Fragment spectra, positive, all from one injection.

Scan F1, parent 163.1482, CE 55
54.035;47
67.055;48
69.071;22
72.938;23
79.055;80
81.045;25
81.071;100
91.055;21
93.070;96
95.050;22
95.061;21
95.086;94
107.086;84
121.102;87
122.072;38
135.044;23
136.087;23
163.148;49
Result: The ion is C12H19+. Elutes at 889 s.
Peak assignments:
- 67.055: C5H7+ (loss of C7H12)
- 69.071: C5H9+ (loss of C7H10)
- 79.055: C6H7+ (loss of C6H12)
- 81.071: C6H9+ (loss of C6H10)
- 91.055: C7H7+ (loss of C5H12)
- 93.070: C7H9+ (loss of C5H10)
- 95.086: C7H11+ (loss of C5H8)
- 107.086: C8H11+ (loss of C4H8)
- 121.102: C9H13+ (loss of C3H6)
- 163.148: precursor

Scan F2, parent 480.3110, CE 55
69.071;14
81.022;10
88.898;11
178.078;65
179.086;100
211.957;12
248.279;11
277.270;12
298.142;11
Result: The ion is C30H42NO4+. Elutes at 889 s.
Peak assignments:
- 69.071: C5H9+
- 178.078: C14H10+•
- 179.086: C14H11+

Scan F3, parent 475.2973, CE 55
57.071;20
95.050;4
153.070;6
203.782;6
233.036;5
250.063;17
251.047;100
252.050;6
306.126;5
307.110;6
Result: Likely formula C28H43O4P ([M+H]+, ion C28H44O4P+). Likely class: Organic phosphoric acids and derivatives. Elutes at 889 s.
Ranked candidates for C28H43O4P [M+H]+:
- bis(2,4-ditert-butylphenyl) hydrogen phosphate, CC(C)(C)c1ccc(OP(=O)(O)Oc2ccc(C(C)(C)C)cc2C(C)(C)C)c(C(C)(C)C)c1, p=18%
- CC(C)(C)CC(C)(C)c1ccc(OP(=O)(O)Oc2ccc(C(C)(C)CC(C)(C)C)cc2)cc1, p=4%
- bis(2,6-ditert-butylphenyl) hydrogen phosphate, CC(C)(C)c1cccc(C(C)(C)C)c1OP(=O)(O)Oc1c(C(C)(C)C)cccc1C(C)(C)C, p=3%
- something else, p=75%
Peak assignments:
- 57.071: C4H9+
- 95.050: C6H7O+
- 153.070: C12H9+
- 251.047: C12H12O4P+
- 307.110: C16H20O4P+

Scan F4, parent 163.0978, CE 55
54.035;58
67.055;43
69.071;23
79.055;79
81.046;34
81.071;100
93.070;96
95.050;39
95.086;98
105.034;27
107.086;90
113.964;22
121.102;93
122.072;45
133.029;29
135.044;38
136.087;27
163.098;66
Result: The ion is C8H11N4+. Elutes at 891 s.
Peak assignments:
- 54.035: C3H4N+
- 67.055: C5H7+ (loss of C3H4N4)
- 69.071: C5H9+ (loss of C3H2N4)
- 79.055: C6H7+ (loss of C2H4N4)
- 81.046: C4H5N2+ (loss of C4H6N2)
- 81.071: C6H9+ (loss of C2H2N4)
- 122.072: C6H8N3+ (loss of C2H3N)
- 136.087: C7H10N3+ (loss of HCN)
- 163.098: precursor

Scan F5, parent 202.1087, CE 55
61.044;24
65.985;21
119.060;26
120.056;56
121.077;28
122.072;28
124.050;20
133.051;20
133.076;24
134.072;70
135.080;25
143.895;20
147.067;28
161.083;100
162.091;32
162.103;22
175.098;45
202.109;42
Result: The ion is C10H12N5+. Elutes at 891 s.
Peak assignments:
- 119.060: C7H7N2+ (loss of C3H5N3)
- 120.056: C6H6N3+ (loss of C4H6N2)
- 121.077: C7H9N2+ (loss of C3H3N3)
- 122.072: C6H8N3+ (loss of C4H4N2)
- 133.051: C6H5N4+ (loss of C4H7N)
- 133.076: C8H9N2+ (loss of C2H3N3)
- 134.072: C7H8N3+ (loss of C3H4N2)
- 135.080: C7H9N3+•
- 147.067: C7H7N4+ (loss of C3H5N)
- 161.083: C8H9N4+ (loss of C2H3N)
- 162.091: C8H10N4+•
- 162.103: C9H12N3+ (loss of CN2)
- 175.098: C9H11N4+ (loss of HCN)
- 202.109: precursor

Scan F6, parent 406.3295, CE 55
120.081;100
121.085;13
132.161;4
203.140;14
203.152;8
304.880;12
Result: The ion is C23H45NNaO3+. Another ion of the same compound would help confirm this. Elutes at 892 s.
Peak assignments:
- 120.081: C8H10N+

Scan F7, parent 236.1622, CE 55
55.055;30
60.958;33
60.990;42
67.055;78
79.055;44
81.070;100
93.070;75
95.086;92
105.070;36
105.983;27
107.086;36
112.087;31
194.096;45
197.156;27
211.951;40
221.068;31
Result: The ion is C12H23NNaO2+. Another ion of the same compound would help confirm this. Elutes at 893 s.
Peak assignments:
- 55.055: C4H7+
- 67.055: C5H7+
- 79.055: C6H7+
- 81.070: C6H9+
- 93.070: C7H9+
- 95.086: C7H11+
- 105.070: C8H9+
- 107.086: C8H11+

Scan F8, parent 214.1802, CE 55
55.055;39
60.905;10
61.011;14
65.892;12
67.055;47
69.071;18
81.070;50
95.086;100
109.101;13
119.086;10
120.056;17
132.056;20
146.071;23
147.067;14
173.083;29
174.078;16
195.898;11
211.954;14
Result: The ion is C12H24NO2+. Elutes at 893 s.
Peak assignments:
- 55.055: C4H7+
- 67.055: C5H7+
- 69.071: C5H9+
- 81.070: C6H9+
- 95.086: C7H11+
- 109.101: C8H13+
- 119.086: C9H11+ (loss of C3H13NO2)

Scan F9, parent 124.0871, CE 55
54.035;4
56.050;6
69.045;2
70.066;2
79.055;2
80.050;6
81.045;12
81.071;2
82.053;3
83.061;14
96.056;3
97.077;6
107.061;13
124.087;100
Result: Level 3: related to the [M+H]+ ion of 5-methylcytosine, Cc1cnc(=O)[nH]c1N, with +CH2 -O (-1.9793 Da). Formula C6H9N3, [M+H]+. Treat the relationship as a lead only. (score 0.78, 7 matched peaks). Elutes at 894 s.
Peak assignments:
- 54.035: C3H4N+ (loss of C3H6N2)
- 56.050: C3H6N+ (loss of C3H4N2)
- 69.045: C3H5N2+ (loss of C3H5N)
- 80.050: C5H6N+ (loss of CH4N2)
- 81.045: C4H5N2+ (loss of C2H5N)
- 83.061: C4H7N2+ (loss of C2H3N)
- 107.061: C6H7N2+ (loss of NH3)
- 124.087: precursor

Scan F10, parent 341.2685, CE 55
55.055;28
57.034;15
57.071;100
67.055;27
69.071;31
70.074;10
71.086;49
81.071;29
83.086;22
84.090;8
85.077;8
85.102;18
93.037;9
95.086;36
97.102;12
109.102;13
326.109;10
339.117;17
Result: The ion is C20H37O4+. Elutes at 895 s.
Peak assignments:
- 55.055: C4H7+
- 57.034: C3H5O+
- 57.071: C4H9+
- 67.055: C5H7+
- 69.071: C5H9+
- 71.086: C5H11+
- 81.071: C6H9+
- 83.086: C6H11+
- 85.102: C6H13+
- 95.086: C7H11+
- 97.102: C7H13+
- 109.102: C8H13+

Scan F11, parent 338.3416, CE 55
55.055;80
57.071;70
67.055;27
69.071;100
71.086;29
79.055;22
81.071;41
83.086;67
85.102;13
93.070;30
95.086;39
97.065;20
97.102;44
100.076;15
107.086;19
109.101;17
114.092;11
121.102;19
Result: Likely formula C22H43NO ([M+H]+, ion C22H44NO+). Likely class: Fatty Acyls. Elutes at 898 s.
Peak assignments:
- 55.055: C4H7+
- 57.071: C4H9+
- 67.055: C5H7+
- 69.071: C5H9+
- 71.086: C5H11+
- 79.055: C6H7+
- 81.071: C6H9+
- 83.086: C6H11+
- 85.102: C6H13+
- 93.070: C7H9+
- 95.086: C7H11+
- 97.065: C6H9O+
- 97.102: C7H13+
- 100.076: C5H10NO+
- 107.086: C8H11+
- 109.101: C8H13+
- 114.092: C6H12NO+
- 121.102: C9H13+

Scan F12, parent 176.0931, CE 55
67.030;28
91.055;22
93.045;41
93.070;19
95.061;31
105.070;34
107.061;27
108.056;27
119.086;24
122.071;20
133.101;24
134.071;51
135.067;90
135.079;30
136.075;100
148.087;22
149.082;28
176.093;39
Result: The ion is C8H10N5+. Elutes at 903 s.
Peak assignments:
- 67.030: C3H3N2+
- 93.045: C5H5N2+ (loss of C3H5N3)
- 95.061: C5H7N2+ (loss of C3H3N3)
- 107.061: C6H7N2+ (loss of C2H3N3)
- 108.056: C5H6N3+ (loss of C3H4N2)
- 122.071: C6H8N3+ (loss of C2H2N2)
- 134.071: C7H8N3+ (loss of CH2N2)
- 135.067: C6H7N4+ (loss of C2H3N)
- 135.079: C7H9N3+•
- 136.075: C6H8N4+•
- 149.082: C7H9N4+ (loss of HCN)
- 176.093: precursor

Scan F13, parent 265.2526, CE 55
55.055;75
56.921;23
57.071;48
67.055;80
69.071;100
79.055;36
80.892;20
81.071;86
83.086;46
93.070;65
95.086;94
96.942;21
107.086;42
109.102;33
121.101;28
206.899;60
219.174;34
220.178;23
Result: The ion is C18H33O+. Elutes at 909 s.
Peak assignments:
- 55.055: C4H7+
- 57.071: C4H9+
- 67.055: C5H7+
- 69.071: C5H9+
- 79.055: C6H7+
- 81.071: C6H9+
- 83.086: C6H11+
- 93.070: C7H9+
- 95.086: C7H11+
- 107.086: C8H11+
- 109.102: C8H13+
- 121.101: C9H13+

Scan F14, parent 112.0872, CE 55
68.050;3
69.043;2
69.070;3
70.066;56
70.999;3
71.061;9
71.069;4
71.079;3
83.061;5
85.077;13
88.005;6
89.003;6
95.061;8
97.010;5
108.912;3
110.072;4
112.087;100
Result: Likely formula C5H9N3 ([M+H]+, ion C5H10N3+). Elutes at 917 s.
Peak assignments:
- 68.050: C4H6N+ (loss of CH4N2)
- 70.066: C4H8N+ (loss of CH2N2)
- 71.061: C3H7N2+ (loss of C2H3N)
- 83.061: C4H7N2+ (loss of CH3N)
- 85.077: C4H9N2+ (loss of HCN)
- 95.061: C5H7N2+ (loss of NH3)
- 112.087: precursor

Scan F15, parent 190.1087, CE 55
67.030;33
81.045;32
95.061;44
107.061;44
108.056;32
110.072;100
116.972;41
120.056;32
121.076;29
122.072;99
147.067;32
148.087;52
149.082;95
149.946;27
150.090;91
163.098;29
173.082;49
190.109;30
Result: The ion is C9H12N5+. Elutes at 922 s.
Peak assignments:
- 67.030: C3H3N2+
- 81.045: C4H5N2+
- 95.061: C5H7N2+ (loss of C4H5N3)
- 107.061: C6H7N2+ (loss of C3H5N3)
- 108.056: C5H6N3+ (loss of C4H6N2)
- 110.072: C5H8N3+ (loss of C4H4N2)
- 120.056: C6H6N3+ (loss of C3H6N2)
- 121.076: C7H9N2+ (loss of C2H3N3)
- 122.072: C6H8N3+ (loss of C3H4N2)
- 147.067: C7H7N4+ (loss of C2H5N)
- 148.087: C8H10N3+ (loss of CH2N2)
- 149.082: C7H9N4+ (loss of C2H3N)
- 150.090: C7H10N4+•
- 163.098: C8H11N4+ (loss of HCN)
- 173.082: C9H9N4+ (loss of NH3)
- 190.109: precursor

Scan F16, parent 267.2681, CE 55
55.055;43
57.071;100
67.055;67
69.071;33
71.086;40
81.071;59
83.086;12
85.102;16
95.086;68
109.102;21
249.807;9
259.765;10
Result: The ion is C18H35O+. Elutes at 930 s.
Peak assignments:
- 55.055: C4H7+
- 57.071: C4H9+
- 67.055: C5H7+
- 69.071: C5H9+
- 71.086: C5H11+
- 81.071: C6H9+
- 83.086: C6H11+
- 85.102: C6H13+
- 95.086: C7H11+
- 109.102: C8H13+

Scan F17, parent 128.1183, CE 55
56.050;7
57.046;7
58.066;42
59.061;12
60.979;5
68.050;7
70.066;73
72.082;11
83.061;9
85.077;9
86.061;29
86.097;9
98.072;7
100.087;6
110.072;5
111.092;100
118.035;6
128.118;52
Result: The ion is C6H14N3+. Elutes at 935 s.
Ranked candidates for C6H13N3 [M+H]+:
- 3-(3-aminopropylamino)propanenitrile, N#CCCNCCCN, p=5%
- (2-methyl-1,4,5,6-tetrahydropyrimidin-6-yl)methanamine, CC1=NCCC(CN)N1, p=5%
- something else, p=90%
Peak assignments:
- 56.050: C3H6N+ (loss of C3H8N2)
- 57.046: C2H5N2+ (loss of C4H9N)
- 58.066: C3H8N+ (loss of C3H6N2)
- 59.061: C2H7N2+ (loss of C4H7N)
- 68.050: C4H6N+ (loss of C2H8N2)
- 70.066: C4H8N+ (loss of C2H6N2)
- 72.082: C4H10N+ (loss of C2H4N2)
- 83.061: C4H7N2+ (loss of C2H7N)
- 85.077: C4H9N2+ (loss of C2H5N)
- 86.097: C5H12N+ (loss of CH2N2)
- 98.072: C4H8N3+ (loss of C2H6)
- 100.087: C4H10N3+ (loss of C2H4)
- 111.092: C6H11N2+ (loss of NH3)
- 128.118: precursor

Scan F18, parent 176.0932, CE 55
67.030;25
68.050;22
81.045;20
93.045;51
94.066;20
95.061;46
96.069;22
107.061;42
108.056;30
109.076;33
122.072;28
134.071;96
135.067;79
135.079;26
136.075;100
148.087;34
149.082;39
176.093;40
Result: The ion is C8H10N5+. Elutes at 941 s.
Peak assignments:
- 67.030: C3H3N2+
- 68.050: C4H6N+
- 81.045: C4H5N2+ (loss of C4H5N3)
- 93.045: C5H5N2+ (loss of C3H5N3)
- 94.066: C6H8N+ (loss of C2H2N4)
- 95.061: C5H7N2+ (loss of C3H3N3)
- 107.061: C6H7N2+ (loss of C2H3N3)
- 108.056: C5H6N3+ (loss of C3H4N2)
- 109.076: C6H9N2+ (loss of C2HN3)
- 122.072: C6H8N3+ (loss of C2H2N2)
- 134.071: C7H8N3+ (loss of CH2N2)
- 135.067: C6H7N4+ (loss of C2H3N)
- 135.079: C7H9N3+•
- 136.075: C6H8N4+•
- 149.082: C7H9N4+ (loss of HCN)
- 176.093: precursor

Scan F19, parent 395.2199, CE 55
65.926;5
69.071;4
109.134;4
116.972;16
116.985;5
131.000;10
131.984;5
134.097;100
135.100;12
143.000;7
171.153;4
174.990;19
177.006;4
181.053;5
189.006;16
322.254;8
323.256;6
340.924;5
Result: Not annotated. Elutes at 941 s.

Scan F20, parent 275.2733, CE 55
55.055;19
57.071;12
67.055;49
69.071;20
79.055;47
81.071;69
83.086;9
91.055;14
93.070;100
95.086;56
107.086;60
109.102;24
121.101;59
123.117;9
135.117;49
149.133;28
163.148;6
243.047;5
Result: The ion is C20H35+. Elutes at 948 s.
Peak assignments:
- 55.055: C4H7+
- 57.071: C4H9+
- 67.055: C5H7+
- 69.071: C5H9+
- 79.055: C6H7+
- 81.071: C6H9+
- 83.086: C6H11+
- 91.055: C7H7+
- 93.070: C7H9+
- 95.086: C7H11+
- 107.086: C8H11+
- 109.102: C8H13+
- 121.101: C9H13+
- 123.117: C9H15+
- 135.117: C10H15+
- 149.133: C11H17+
- 163.148: C12H19+

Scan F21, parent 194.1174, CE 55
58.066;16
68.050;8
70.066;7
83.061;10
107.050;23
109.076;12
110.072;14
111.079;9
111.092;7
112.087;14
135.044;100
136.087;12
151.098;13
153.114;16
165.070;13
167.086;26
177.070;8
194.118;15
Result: The ion is C11H16NO2+. Elutes at 951 s.
Peak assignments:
- 58.066: C3H8N+
- 68.050: C4H6N+
- 70.066: C4H8N+
- 107.050: C7H7O+ (loss of C4H9NO)
- 135.044: C8H7O2+ (loss of C3H9N)
- 194.118: precursor

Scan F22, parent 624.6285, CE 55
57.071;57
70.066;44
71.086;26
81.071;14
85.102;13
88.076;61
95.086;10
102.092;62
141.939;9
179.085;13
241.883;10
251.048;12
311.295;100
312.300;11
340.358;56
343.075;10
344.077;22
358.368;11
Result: The ion is C40H82NO3+. Likely class: Fatty Acyls. Elutes at 954 s.
Ranked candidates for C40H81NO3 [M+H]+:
- 2-[2-hydroxyethyl(octadecyl)amino]ethyl octadecanoate, CCCCCCCCCCCCCCCCCCN(CCO)CCOC(=O)CCCCCCCCCCCCCCCCC, p=48%
- something else, p=52%
Peak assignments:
- 57.071: C4H9+
- 70.066: C4H8N+
- 71.086: C5H11+
- 81.071: C6H9+
- 85.102: C6H13+
- 88.076: C4H10NO+
- 95.086: C7H11+
- 102.092: C5H12NO+
- 311.295: C20H39O2+
- 340.358: C22H46NO+
- 358.368: C22H48NO2+

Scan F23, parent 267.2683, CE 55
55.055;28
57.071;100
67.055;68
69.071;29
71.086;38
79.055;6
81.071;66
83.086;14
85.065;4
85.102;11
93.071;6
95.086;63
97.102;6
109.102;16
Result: The ion is C18H35O+. Likely class: Fatty Acyls. Elutes at 962 s.
Peak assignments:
- 55.055: C4H7+
- 57.071: C4H9+
- 67.055: C5H7+
- 69.071: C5H9+
- 71.086: C5H11+
- 79.055: C6H7+
- 81.071: C6H9+
- 83.086: C6H11+
- 85.065: C5H9O+
- 85.102: C6H13+
- 93.071: C7H9+
- 95.086: C7H11+
- 97.102: C7H13+
- 109.102: C8H13+

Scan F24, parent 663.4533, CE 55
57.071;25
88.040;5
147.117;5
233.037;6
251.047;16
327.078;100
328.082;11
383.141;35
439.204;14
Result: Likely formula C42H63O4P ([M+H]+, ion C42H64O4P+). Likely class: Organic phosphoric acids and derivatives. Elutes at 965 s.
Ranked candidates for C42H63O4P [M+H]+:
- Tris(2,4-di-tert-butylphenyl)phosphate, CC(C)(C)c1ccc(OP(=O)(Oc2ccc(C(C)(C)C)cc2C(C)(C)C)Oc2ccc(C(C)(C)C)cc2C(C)(C)C)c(C(C)(C)C)c1, p=48%
- tris[2-(2,4,4-trimethylpentan-2-yl)phenyl] phosphate, CC(C)(C)CC(C)(C)c1ccccc1OP(=O)(Oc1ccccc1C(C)(C)CC(C)(C)C)Oc1ccccc1C(C)(C)CC(C)(C)C, p=5%
- something else, p=47%
Peak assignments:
- 57.071: C4H9+
- 147.117: C11H15+
- 233.037: C12H10O3P+
- 251.047: C12H12O4P+
- 327.078: C18H16O4P+
- 439.204: C26H32O4P+

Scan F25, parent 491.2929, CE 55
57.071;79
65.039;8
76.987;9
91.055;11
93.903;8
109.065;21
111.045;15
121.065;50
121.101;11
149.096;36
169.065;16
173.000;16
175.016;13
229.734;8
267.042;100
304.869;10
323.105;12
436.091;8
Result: Likely formula C28H43O5P ([M+H]+, ion C28H44O5P+). Elutes at 965 s.
Peak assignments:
- 57.071: C4H9+
- 65.039: C5H5+
- 91.055: C7H7+
- 109.065: C7H9O+
- 111.045: C6H7O2+
- 121.065: C8H9O+
- 121.101: C9H13+
- 149.096: C10H13O+
- 169.065: C12H9O+
- 173.000: C6H6O4P+
- 175.016: C6H8O4P+
- 267.042: C12H12O5P+
- 323.105: C16H20O5P+

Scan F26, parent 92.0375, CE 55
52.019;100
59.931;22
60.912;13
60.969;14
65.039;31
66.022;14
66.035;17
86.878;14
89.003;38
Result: Not annotated. Elutes at 967 s.

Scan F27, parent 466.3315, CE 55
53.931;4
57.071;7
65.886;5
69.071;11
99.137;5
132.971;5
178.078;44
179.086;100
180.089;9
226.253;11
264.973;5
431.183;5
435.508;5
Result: The ion is C30H44NO3+. Likely class: Fluorenes. Elutes at 970 s.
Peak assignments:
- 57.071: C4H9+
- 69.071: C5H9+
- 178.078: C14H10+•
- 179.086: C14H11+

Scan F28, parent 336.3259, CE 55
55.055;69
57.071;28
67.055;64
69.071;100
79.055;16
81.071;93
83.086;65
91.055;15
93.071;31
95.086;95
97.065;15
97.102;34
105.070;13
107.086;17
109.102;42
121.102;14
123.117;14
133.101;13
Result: The ion is C22H42NO+. Elutes at 979 s.
Peak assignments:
- 55.055: C4H7+
- 57.071: C4H9+
- 67.055: C5H7+
- 69.071: C5H9+
- 79.055: C6H7+
- 81.071: C6H9+
- 83.086: C6H11+
- 91.055: C7H7+
- 93.071: C7H9+
- 95.086: C7H11+
- 97.065: C6H9O+
- 97.102: C7H13+
- 105.070: C8H9+
- 107.086: C8H11+
- 109.102: C8H13+
- 121.102: C9H13+
- 123.117: C9H15+
- 133.101: C10H13+

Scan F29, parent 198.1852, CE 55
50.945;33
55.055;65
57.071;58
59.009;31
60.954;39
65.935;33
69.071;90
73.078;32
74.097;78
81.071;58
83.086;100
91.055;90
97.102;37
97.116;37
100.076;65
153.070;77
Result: The ion is C12H24NO+. Elutes at 979 s.
Ranked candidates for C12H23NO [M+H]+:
- N-Octyl-2-pyrrolidone, CCCCCCCCN1CCCC1=O, p=16%
- something else, p=84%
Peak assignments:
- 55.055: C4H7+
- 57.071: C4H9+
- 69.071: C5H9+
- 74.097: C4H12N+
- 81.071: C6H9+
- 83.086: C6H11+
- 91.055: C7H7+
- 97.102: C7H13+
- 100.076: C5H10NO+ (loss of C7H14)

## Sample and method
Source: Bacteroides thetaiotaomicron
MS platform: Thermo Q-Exactive HF
Material: microbial cells
Time: 24 h
Treatment: 13C-labelled inulin tracer
Method: Fmoc-derivatization-LC-HRMS
Strain: ATCC 29148
Sample: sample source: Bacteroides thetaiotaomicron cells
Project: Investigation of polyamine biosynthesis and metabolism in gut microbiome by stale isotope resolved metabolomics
